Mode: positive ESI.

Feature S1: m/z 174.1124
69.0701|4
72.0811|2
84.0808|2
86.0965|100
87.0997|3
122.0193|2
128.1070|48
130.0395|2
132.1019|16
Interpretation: Ion C8H16NO3+, likely [M+H]+ of C8H15NO3; structure open. It comes off at 2.1 min.
Peaks: 69.0701: C5H9+; 86.0965: C5H12N+; 128.1070: C7H14NO+; 132.1019: C6H14NO2+
Chance of each structure for C8H15NO3 [M+H]+: N-acetyl-l-leucine, CC(=O)NC(CC(C)C)C(=O)O 0.19; N-Acetyl-allo-isoleucine, CCC(C)C(NC(C)=O)C(=O)O 0.12; N-acetyl-d-norleucine, CCCCC(NC(C)=O)C(=O)O 0.10; other 0.59

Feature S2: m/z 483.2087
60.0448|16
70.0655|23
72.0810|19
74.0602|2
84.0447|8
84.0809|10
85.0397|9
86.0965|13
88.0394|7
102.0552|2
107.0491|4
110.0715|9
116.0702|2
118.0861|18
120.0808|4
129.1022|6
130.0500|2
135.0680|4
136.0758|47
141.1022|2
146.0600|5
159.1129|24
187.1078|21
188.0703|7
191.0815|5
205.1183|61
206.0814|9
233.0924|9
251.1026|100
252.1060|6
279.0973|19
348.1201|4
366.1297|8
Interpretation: Ion C21H31N4O9+, likely [M+H]+ of C21H30N4O9; structure open. It comes off at 2.1 min.
Peaks: 60.0448: C2H6NO+; 70.0655: C4H8N+; 72.0810: C4H10N+; 84.0447: C4H6NO+; 84.0809: C5H10N+; 85.0397: C3H5N2O+; 86.0965: C5H12N+; 88.0394: C3H6NO2+; 110.0715: C5H8N3+; 118.0861: C5H12NO2+; 129.1022: C6H13N2O+; 136.0758: C8H10NO+; 146.0600: C9H8NO+; 159.1129: C7H15N2O2+; 187.1078: C8H15N2O3+; 188.0703: C11H10NO2+; 191.0815: C10H11N2O2+; 205.1183: C8H17N2O4+; 206.0814: C11H12NO3+; 233.0924: C12H13N2O3+; 251.1026: C12H15N2O4+; 279.0973: C13H15N2O5+; 366.1297: C16H20N3O7+
Chance of each structure for C21H30N4O9 [M+H]+: CC(C)C(NC(=O)C(CO)NC(=O)C(Cc1ccc(O)cc1)NC(=O)C(N)CC(=O)O)C(=O)O (in silico) 0.22; other 0.78

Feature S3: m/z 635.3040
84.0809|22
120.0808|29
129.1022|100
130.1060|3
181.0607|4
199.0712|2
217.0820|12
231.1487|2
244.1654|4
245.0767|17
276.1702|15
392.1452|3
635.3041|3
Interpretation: Ion C29H43N6O10+, likely [M+H]+ of C29H42N6O10; structure open. It comes off at 2.1 min.
Peaks: 84.0809: C5H10N+; 120.0808: C8H10N+; 129.1022: C6H13N2O+; 181.0607: C8H9N2O3+; 217.0820: C8H13N2O5+; 245.0767: C9H13N2O6+; 276.1702: C15H22N3O2+; 635.3041: C29H43N6O10+ precursor
Chance of each structure for C29H42N6O10 [M+H]+: NCCCCC(NC(=O)C(Cc1ccccc1)NC(=O)C(CCC(=O)O)NC(=O)C(N)CC(=O)O)C(=O)N1CCCC1C(=O)O (in silico) 0.20; other 0.80

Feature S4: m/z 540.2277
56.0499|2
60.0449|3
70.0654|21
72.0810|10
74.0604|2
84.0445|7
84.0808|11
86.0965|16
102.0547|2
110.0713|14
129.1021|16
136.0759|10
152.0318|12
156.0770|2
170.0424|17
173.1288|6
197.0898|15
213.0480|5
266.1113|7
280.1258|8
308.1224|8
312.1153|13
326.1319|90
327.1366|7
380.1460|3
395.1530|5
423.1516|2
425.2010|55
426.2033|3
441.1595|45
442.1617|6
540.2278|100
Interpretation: Ion C21H35N5NaO10+, likely [M+Na]+ of C21H35N5O10; structure open. This ion alone may not settle the call. It comes off at 2.1 min.
Peaks: 70.0654: C4H8N+; 72.0810: C4H10N+; 84.0445: C4H6NO+; 84.0808: C5H10N+; 86.0965: C5H12N+; 110.0713: C5H8N3+; 129.1021: C6H13N2O+; 136.0759: C8H10NO+; 152.0318: C5H7NNaO3+; 170.0424: C5H9NNaO4+; 173.1288: C8H17N2O2+; 197.0898: C7H14N2NaO3+; 213.0480: C6H10N2NaO5+; 266.1113: C10H17N3NaO4+; 308.1224: C12H19N3NaO5+; 395.1530: C15H24N4NaO7+; 425.2010: C17H30N4NaO7+; 441.1595: C16H26N4NaO9+; 540.2278: C21H35N5NaO10+ precursor

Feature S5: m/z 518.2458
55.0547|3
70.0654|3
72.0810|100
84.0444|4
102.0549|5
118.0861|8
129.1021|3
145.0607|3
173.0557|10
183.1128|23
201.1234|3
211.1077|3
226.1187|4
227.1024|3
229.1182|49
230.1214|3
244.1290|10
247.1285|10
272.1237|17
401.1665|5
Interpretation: Ion C21H36N5O10+, likely [M+H]+ of C21H35N5O10; structure open. Class: Polypeptides. It comes off at 2.1 min.
Peaks: 72.0810: C4H10N+; 84.0444: C4H6NO+; 102.0549: C4H8NO2+; 118.0861: C5H12NO2+; 173.0557: C6H9N2O4+; 183.1128: C9H15N2O2+; 226.1187: C10H16N3O3+; 229.1182: C10H17N2O4+; 244.1290: C10H18N3O4+; 247.1285: C10H19N2O5+; 272.1237: C11H18N3O5+; 401.1665: C16H25N4O8+
Chance of each structure for C21H35N5O10 [M+H]+: CC(C)C(NC(=O)C(CCC(=O)O)NC(=O)C(NC(=O)CNC(=O)C(N)CC(=O)O)C(C)C)C(=O)O (in silico) 0.15; other 0.85

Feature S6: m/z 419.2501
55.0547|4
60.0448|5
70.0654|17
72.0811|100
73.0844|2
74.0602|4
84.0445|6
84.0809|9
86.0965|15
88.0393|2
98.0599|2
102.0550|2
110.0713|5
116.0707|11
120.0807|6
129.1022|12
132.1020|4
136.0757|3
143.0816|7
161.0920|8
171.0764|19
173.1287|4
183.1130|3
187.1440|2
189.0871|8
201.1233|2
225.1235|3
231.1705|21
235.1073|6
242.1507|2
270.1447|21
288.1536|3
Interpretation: Ion C18H35N4O7+, likely [M+H]+ of C18H34N4O7; structure open. It comes off at 2.2 min.
Peaks: 55.0547: C4H7+; 60.0448: C2H6NO+; 70.0654: C4H8N+; 72.0811: C4H10N+; 84.0445: C4H6NO+; 84.0809: C5H10N+; 86.0965: C5H12N+; 110.0713: C5H8N3+; 116.0707: C5H10NO2+; 120.0807: C8H10N+; 129.1022: C6H13N2O+; 143.0816: C6H11N2O2+; 161.0920: C6H13N2O3+; 171.0764: C7H11N2O3+; 173.1287: C8H17N2O2+; 189.0871: C7H13N2O4+; 231.1705: C11H23N2O3+; 270.1447: C12H20N3O4+
Chance of each structure for C18H34N4O7 [M+H]+: CC(C)CC(NC(=O)C(NC(=O)C(NC(=O)C(N)CO)C(C)O)C(C)C)C(=O)O 0.22; CCC(C)C(NC(=O)C(NC(=O)C(NC(=O)C(N)CO)C(C)O)C(C)C)C(=O)O (in silico) 0.03; other 0.75

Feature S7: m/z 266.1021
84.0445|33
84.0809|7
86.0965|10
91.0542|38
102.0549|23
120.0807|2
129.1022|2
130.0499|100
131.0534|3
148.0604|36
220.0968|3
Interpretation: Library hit: N-Phenylacetylglutamic acid; C13H15NO5; [M+H]+; O=C(O)CCC(NC(=O)Cc1ccccc1)C(=O)O. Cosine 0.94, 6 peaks. It comes off at 2.3 min.
Peaks: 84.0445: C4H6NO+; 91.0542: C7H7+ benzyl/tropylium; 102.0549: C4H8NO2+; 130.0499: C5H8NO3+; 148.0604: C5H10NO4+ (piece *NC(CCC(=O)O)C(=O)O); 220.0968: C12H14NO3+

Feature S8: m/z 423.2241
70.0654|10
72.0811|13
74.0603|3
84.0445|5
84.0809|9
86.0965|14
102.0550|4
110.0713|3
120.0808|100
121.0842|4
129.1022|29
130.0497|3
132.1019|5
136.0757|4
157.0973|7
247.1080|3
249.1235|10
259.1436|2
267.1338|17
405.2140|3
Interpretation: Ion C20H31N4O6+, likely [M+H]+ of C20H30N4O6; structure open. It comes off at 2.3 min.
Peaks: 70.0654: C4H8N+; 72.0811: C4H10N+; 84.0445: C4H6NO+; 84.0809: C5H10N+; 86.0965: C5H12N+; 120.0808: C8H10N+; 129.1022: C6H13N2O+; 132.1019: C6H14NO2+; 136.0757: C8H10NO+; 157.0973: C7H13N2O2+; 249.1235: C13H17N2O3+; 267.1338: C13H19N2O4+

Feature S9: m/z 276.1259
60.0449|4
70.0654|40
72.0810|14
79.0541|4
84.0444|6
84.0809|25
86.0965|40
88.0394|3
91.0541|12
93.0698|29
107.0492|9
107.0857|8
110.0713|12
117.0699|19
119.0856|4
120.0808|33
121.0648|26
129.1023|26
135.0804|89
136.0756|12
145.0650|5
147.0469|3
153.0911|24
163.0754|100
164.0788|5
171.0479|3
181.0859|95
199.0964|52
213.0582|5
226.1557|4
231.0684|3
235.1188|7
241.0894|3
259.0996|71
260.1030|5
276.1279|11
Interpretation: Composition C12H22NO4S+; not identified further. It comes off at 2.5 min.
Peaks: 79.0541: C6H7+; 91.0541: C7H7+; 93.0698: C7H9+; 107.0492: C7H7O+; 107.0857: C8H11+; 117.0699: C9H9+; 119.0856: C9H11+; 121.0648: C8H9O+; 135.0804: C9H11O+; 145.0650: C10H9O+; 153.0911: C9H13O2+; 163.0754: C10H11O2+; 181.0859: C10H13O3+; 199.0964: C10H15O4+; 213.0582: C10H13O3S+; 259.0996: C12H19O4S+; 276.1279: C12H22NO4S+ precursor

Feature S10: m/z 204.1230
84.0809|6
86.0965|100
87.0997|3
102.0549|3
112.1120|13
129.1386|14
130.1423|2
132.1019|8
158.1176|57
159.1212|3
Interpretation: Composition C9H18NO4+; not identified further. It comes off at 2.5 min.
Peaks: 84.0809: C5H10N+; 86.0965: C5H12N+; 112.1120: C7H14N+; 132.1019: C6H14NO2+; 158.1176: C8H16NO2+

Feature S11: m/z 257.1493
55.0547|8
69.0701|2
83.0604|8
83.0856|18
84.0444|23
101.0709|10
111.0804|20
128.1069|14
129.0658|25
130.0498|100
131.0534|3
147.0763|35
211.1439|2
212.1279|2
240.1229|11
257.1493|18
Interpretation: Ion C12H21N2O4+, likely [M+H]+ of C12H20N2O4; structure open. Class: Carboxylic acids and derivatives. It comes off at 2.6 min.
Peaks: 55.0547: C4H7+; 83.0604: C4H7N2+; 83.0856: C6H11+; 84.0444: C4H6NO+; 101.0709: C4H9N2O+; 111.0804: C7H11O+; 128.1069: C7H14NO+; 129.0658: C5H9N2O2+; 130.0498: C5H8NO3+; 147.0763: C5H11N2O3+; 240.1229: C12H18NO4+; 257.1493: C12H21N2O4+ precursor
Chance of each structure for C12H20N2O4 [M+H]+: N(2)-[(2E)-3-methylhex-2-enoyl]-glutamine, CCCC(C)=CC(=O)NC(CCC(N)=O)C(=O)O 0.17; 5-amino-2-(hept-2-enoylamino)-5-oxopentanoic acid, CCCCC=CC(=O)NC(CCC(N)=O)C(=O)O (in silico) 0.06; other 0.77

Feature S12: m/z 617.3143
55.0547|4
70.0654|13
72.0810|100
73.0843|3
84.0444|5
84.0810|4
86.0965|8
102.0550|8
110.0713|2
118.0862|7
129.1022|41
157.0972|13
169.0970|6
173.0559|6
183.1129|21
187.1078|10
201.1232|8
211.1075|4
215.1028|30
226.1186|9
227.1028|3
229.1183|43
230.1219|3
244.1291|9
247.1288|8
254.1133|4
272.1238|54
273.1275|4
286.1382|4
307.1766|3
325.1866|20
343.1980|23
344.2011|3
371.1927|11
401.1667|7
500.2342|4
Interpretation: Ion C26H45N6O11+, likely [M+H]+ of C26H44N6O11; structure open. It comes off at 2.6 min.
Peaks: 55.0547: C4H7+; 70.0654: C4H8N+; 72.0810: C4H10N+; 84.0444: C4H6NO+; 86.0965: C5H12N+; 102.0550: C4H8NO2+; 118.0862: C5H12NO2+; 129.1022: C6H13N2O+; 157.0972: C7H13N2O2+; 169.0970: C8H13N2O2+; 173.0559: C6H9N2O4+; 183.1129: C9H15N2O2+; 187.1078: C8H15N2O3+; 201.1232: C9H17N2O3+; 215.1028: C9H15N2O4+; 226.1186: C10H16N3O3+; 229.1183: C10H17N2O4+; 244.1291: C10H18N3O4+; 247.1288: C10H19N2O5+; 272.1238: C11H18N3O5+; 343.1980: C15H27N4O5+; 401.1667: C16H25N4O8+; 500.2342: C21H34N5O9+

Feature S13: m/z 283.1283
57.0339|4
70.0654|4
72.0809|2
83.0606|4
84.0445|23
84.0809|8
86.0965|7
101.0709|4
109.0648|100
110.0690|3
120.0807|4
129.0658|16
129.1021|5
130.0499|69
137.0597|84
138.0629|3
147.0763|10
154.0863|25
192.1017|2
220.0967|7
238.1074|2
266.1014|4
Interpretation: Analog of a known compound (CC=CC=CC(=O)NC(CCC(N)=O)C(=O)O); mass difference +42.0106, +C2H2O. Formula C13H18N2O5, [M+H]+. The scaffold is a hypothesis. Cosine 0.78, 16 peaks. It comes off at 2.6 min.
Peaks: 57.0339: C3H5O+; 70.0654: C4H8N+; 83.0606: C4H7N2+; 84.0445: C4H6NO+; 101.0709: C4H9N2O+; 109.0648: C7H9O+; 129.0658: C5H9N2O2+; 130.0499: C5H8NO3+; 137.0597: C8H9O2+; 147.0763: C5H11N2O3+; 154.0863: C8H12NO2+; 238.1074: C12H16NO4+; 266.1014: C13H16NO5+

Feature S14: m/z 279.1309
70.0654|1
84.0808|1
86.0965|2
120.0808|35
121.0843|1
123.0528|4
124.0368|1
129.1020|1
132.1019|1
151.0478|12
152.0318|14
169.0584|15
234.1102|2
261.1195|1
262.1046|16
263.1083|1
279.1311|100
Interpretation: Ion C12H20N2NaO4+, likely [M+Na]+ of C12H20N2O4; structure open. It comes off at 2.6 min.
Peaks: 86.0965: C5H12N+; 120.0808: C8H10N+; 123.0528: C4H8N2NaO+; 151.0478: C5H8N2NaO2+; 152.0318: C5H7NNaO3+; 169.0584: C5H10N2NaO3+; 234.1102: C11H17NNaO3+; 262.1046: C12H17NNaO4+; 279.1311: C12H20N2NaO4+ precursor
Chance of each structure for C12H20N2O4 [M+Na]+: 5-amino-2-(hept-2-enoylamino)-5-oxopentanoic acid, CCCCC=CC(=O)NC(CCC(N)=O)C(=O)O (in silico) 0.12; N(2)-[(2E)-3-methylhex-2-enoyl]-glutamine, CCCC(C)=CC(=O)NC(CCC(N)=O)C(=O)O 0.04; other 0.84

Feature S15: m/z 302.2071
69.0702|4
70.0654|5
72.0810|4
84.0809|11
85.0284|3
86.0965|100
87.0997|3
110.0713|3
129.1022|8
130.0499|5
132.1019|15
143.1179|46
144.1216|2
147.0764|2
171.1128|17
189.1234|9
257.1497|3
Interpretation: Ion C14H28N3O4+, likely [M+H]+ of C14H27N3O4; structure open. It comes off at 2.6 min.
Peaks: 70.0654: C4H8N+; 84.0809: C5H10N+; 86.0965: C5H12N+; 129.1022: C6H13N2O+; 130.0499: C5H8NO3+; 132.1019: C6H14NO2+; 143.1179: C7H15N2O+; 171.1128: C8H15N2O2+; 189.1234: C8H17N2O3+

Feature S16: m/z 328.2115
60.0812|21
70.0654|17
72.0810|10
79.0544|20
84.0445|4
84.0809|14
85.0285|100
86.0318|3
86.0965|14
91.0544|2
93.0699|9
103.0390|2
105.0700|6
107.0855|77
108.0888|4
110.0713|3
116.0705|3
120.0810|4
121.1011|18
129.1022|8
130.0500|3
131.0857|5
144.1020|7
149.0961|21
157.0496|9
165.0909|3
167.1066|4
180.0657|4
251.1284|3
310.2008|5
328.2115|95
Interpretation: Fragments are those of a acylcarnitine. Mass fits CAR 10:2;O, C17H29NO5, as [M+H]+. It comes off at 2.6 min.
Peaks: 60.0812: C3H10N+; 70.0654: C4H8N+; 72.0810: C4H10N+; 79.0544: C6H7+; 84.0445: C4H6NO+; 84.0809: C5H10N+; 85.0285: C4H5O2+; 86.0965: C5H12N+; 93.0699: C7H9+; 105.0700: C8H9+; 107.0855: C8H11+; 121.1011: C9H13+; 131.0857: C10H11+; 144.1020: C7H14NO2+; 149.0961: C10H13O+; 157.0496: C7H9O4+; 167.1066: C10H15O2+; 180.0657: C9H10NO3+; 310.2008: C17H28NO4+; 328.2115: C17H30NO5+ precursor

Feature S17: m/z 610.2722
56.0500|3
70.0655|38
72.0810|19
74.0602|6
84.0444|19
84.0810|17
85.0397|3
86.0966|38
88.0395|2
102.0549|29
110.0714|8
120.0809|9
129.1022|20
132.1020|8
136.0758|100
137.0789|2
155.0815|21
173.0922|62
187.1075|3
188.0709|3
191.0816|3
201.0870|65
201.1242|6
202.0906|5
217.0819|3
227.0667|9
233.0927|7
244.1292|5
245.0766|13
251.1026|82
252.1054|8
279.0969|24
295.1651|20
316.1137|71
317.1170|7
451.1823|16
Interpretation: Ion C27H40N5O11+, likely [M+H]+ of C27H39N5O11; structure open. Class: Polypeptides. It comes off at 2.7 min.
Peaks: 70.0655: C4H8N+; 72.0810: C4H10N+; 74.0602: C3H8NO+; 84.0444: C4H6NO+; 84.0810: C5H10N+; 86.0966: C5H12N+; 102.0549: C4H8NO2+; 110.0714: C5H8N3+; 120.0809: C8H10N+; 129.1022: C6H13N2O+; 132.1020: C6H14NO2+; 136.0758: C8H10NO+; 155.0815: C7H11N2O2+; 173.0922: C7H13N2O3+; 201.0870: C8H13N2O4+; 201.1242: C9H17N2O3+; 227.0667: C9H11N2O5+; 233.0927: C12H13N2O3+; 244.1292: C10H18N3O4+; 245.0766: C9H13N2O6+; 251.1026: C12H15N2O4+; 279.0969: C13H15N2O5+; 295.1651: C15H23N2O4+; 316.1137: C12H18N3O7+; 451.1823: C20H27N4O8+

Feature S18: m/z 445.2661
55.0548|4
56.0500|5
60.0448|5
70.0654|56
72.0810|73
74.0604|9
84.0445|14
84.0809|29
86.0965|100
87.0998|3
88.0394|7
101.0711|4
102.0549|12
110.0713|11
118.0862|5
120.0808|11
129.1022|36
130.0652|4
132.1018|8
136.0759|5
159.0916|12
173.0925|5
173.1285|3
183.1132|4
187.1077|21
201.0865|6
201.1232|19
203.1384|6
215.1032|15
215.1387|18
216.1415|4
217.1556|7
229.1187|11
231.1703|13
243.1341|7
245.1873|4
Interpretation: Ion C20H37N4O7+, likely [M+H]+ of C20H36N4O7; structure open. It comes off at 2.7 min.
Peaks: 56.0500: C3H6N+; 60.0448: C2H6NO+; 70.0654: C4H8N+; 72.0810: C4H10N+; 74.0604: C3H8NO+; 84.0445: C4H6NO+; 84.0809: C5H10N+; 86.0965: C5H12N+; 88.0394: C3H6NO2+; 102.0549: C4H8NO2+; 110.0713: C5H8N3+; 118.0862: C5H12NO2+; 120.0808: C8H10N+; 129.1022: C6H13N2O+; 132.1018: C6H14NO2+; 136.0759: C8H10NO+; 159.0916: C10H11N2+; 173.0925: C7H13N2O3+; 183.1132: C9H15N2O2+; 187.1077: C8H15N2O3+; 201.0865: C8H13N2O4+; 201.1232: C9H17N2O3+; 203.1384: C9H19N2O3+; 215.1032: C9H15N2O4+; 215.1387: C10H19N2O3+; 217.1556: C10H21N2O3+; 229.1187: C10H17N2O4+; 231.1703: C11H23N2O3+; 243.1341: C11H19N2O4+
Chance of each structure for C20H36N4O7 [M+H]+: CCC(C)C(NC(=O)C(C)NC(=O)C(CCC(=O)O)NC(=O)C(N)CC(C)C)C(=O)O (in silico) 0.10; other 0.90

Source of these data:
Organism or sample type: Homo sapiens
Instrument: Q Exactive
Preparation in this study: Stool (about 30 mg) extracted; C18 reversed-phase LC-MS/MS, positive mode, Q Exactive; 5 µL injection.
Clinical group: inflammatory bowel disease
Material: feces
Method: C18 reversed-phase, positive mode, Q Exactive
Dataset: SEED - Hyperbaric
